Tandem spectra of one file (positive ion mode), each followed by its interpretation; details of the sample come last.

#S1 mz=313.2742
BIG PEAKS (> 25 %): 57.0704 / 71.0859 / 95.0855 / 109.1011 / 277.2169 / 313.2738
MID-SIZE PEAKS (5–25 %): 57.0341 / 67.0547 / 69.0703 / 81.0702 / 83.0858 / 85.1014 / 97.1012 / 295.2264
Composition C19H37O3+; not identified further. Observed at 304 s.
Peak formulas, by exact mass: 57.0341 C3H5O+; 57.0704 C4H9+; 67.0547 C5H7+; 69.0703 C5H9+; 71.0859 C5H11+; 81.0702 C6H9+; 83.0858 C6H11+; 85.1014 C6H13+; 95.0855 C7H11+; 97.1012 C7H13+; 109.1011 C8H13+; 313.2738 C19H37O3+ (precursor)

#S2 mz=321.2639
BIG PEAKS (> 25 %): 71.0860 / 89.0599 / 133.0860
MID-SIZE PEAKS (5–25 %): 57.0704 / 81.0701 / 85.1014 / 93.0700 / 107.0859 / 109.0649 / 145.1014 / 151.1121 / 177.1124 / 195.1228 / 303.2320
Likely formula C17H36O5 ([M+H]+, ion C17H37O5+). Likely class: Organooxygen compounds. Observed at 298 s.
Peak formulas, by exact mass: 57.0704 C4H9+; 71.0860 C5H11+; 81.0701 C6H9+; 85.1014 C6H13+; 93.0700 C7H9+; 107.0859 C8H11+; 109.0649 C7H9O+; 145.1014 C11H13+; 151.1121 C10H15O+; 195.1228 C8H19O5+
Candidates for C17H36O5 [M+H]+, with the chance of each: 2-[2-[2-(2-nonoxyethoxy)ethoxy]ethoxy]ethanol, CCCCCCCCCOCCOCCOCCOCCO: 30%; 2-[2-[2-[2-(7-methyloctoxy)ethoxy]ethoxy]ethoxy]ethanol, CC(C)CCCCCCOCCOCCOCCOCCO: 4%; not listed: 66%

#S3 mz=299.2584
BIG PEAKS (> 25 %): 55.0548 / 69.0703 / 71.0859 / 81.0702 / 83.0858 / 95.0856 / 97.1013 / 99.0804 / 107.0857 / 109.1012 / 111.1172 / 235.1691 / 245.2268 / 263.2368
Level 3: related to FA 18:2, with +H2O (+18.0106 Da). (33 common, 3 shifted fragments) That gives C18H35O3+. Reads as water added: a hydrated form, or a less dehydrated ion of the same compound. The link is tentative. Observed at 274 s.
Peak formulas, by exact mass: 69.0703 C5H9+; 71.0859 C5H11+; 81.0702 C6H9+; 83.0858 C6H11+; 95.0856 C7H11+; 97.1013 C7H13+; 99.0804 C6H11O+; 107.0857 C8H11+; 109.1012 C8H13+; 111.1172 C8H15+; 245.2268 C18H29+; 263.2368 C18H31O+

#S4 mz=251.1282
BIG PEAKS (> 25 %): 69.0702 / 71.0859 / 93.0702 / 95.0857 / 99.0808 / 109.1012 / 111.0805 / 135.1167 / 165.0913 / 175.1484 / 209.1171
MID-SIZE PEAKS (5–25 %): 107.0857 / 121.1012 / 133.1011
Composition C14H19O4+; not identified further. Observed at 277 s.
Peak formulas, by exact mass: 69.0702 C5H9+; 71.0859 C5H11+; 93.0702 C7H9+; 95.0857 C7H11+; 99.0808 C6H11O+; 107.0857 C8H11+; 109.1012 C8H13+; 111.0805 C7H11O+; 121.1012 C9H13+; 133.1011 C10H13+; 135.1167 C10H15+; 165.0913 C10H13O2+; 209.1171 C12H17O3+
Candidates for C14H18O4 [M+H]+, with the chance of each: Trolox, Cc1c(C)c2c(c(C)c1O)CCC(C)(C(=O)O)O2: 30%; C=C(C)C(=O)OC1C2CC3(C)C1OC(=O)C3C2C: 9%; C=C(C)C(=O)OC1C2OC(=O)C3C2CC1C3(C)C: 5%; not listed: 56%

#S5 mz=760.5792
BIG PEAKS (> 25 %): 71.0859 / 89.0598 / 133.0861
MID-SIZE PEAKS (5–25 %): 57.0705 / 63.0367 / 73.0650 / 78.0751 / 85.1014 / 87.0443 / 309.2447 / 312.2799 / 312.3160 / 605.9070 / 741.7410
Likely formula C38H78O13 ([M+NH4]+, ion C38H82NO13+). Likely class: Organooxygen compounds. Observed at 381 s.
Peak formulas, by exact mass: 57.0705 C4H9+; 71.0859 C5H11+; 73.0650 C4H9O+; 85.1014 C6H13+; 87.0443 C4H7O2+; 89.0598 C4H9O2+; 133.0861 C6H13O3+
Candidates for C38H78O13 [M+NH4]+, with the chance of each: CCCCCCCCCCCCCCOCCOCCOCCOCCOCCOCCOCCOCCOCCOCCOCCOCCO: 52%; not listed: 48%

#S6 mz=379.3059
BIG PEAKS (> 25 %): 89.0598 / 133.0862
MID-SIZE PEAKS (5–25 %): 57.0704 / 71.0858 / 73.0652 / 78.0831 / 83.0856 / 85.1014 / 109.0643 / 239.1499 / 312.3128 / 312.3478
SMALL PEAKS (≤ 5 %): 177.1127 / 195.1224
Composition C20H43O6+; not identified further. Likely class: Organooxygen compounds. Observed at 317 s.
Peak formulas, by exact mass: 57.0704 C4H9+; 71.0858 C5H11+; 73.0652 C4H9O+; 83.0856 C6H11+; 85.1014 C6H13+; 89.0598 C4H9O2+; 109.0643 C7H9O+; 133.0862 C6H13O3+; 177.1127 C8H17O4+; 195.1224 C8H19O5+; 239.1499 C10H23O6+

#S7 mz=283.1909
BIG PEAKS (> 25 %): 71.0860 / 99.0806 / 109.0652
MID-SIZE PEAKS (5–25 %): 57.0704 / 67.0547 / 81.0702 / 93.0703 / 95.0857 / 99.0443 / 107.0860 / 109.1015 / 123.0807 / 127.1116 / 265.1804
Composition C16H27O4+; not identified further. Observed at 288 s.
Peak formulas, by exact mass: 57.0704 C4H9+; 67.0547 C5H7+; 71.0860 C5H11+; 81.0702 C6H9+; 93.0703 C7H9+; 95.0857 C7H11+; 99.0443 C5H7O2+; 99.0806 C6H11O+; 107.0860 C8H11+; 109.0652 C7H9O+; 109.1015 C8H13+; 127.1116 C8H15O+; 265.1804 C16H25O3+

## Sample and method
Species: Homo sapiens
Acquired on: Q Exactive
Material: skin swab
Project: Pharm vs Control Skin study
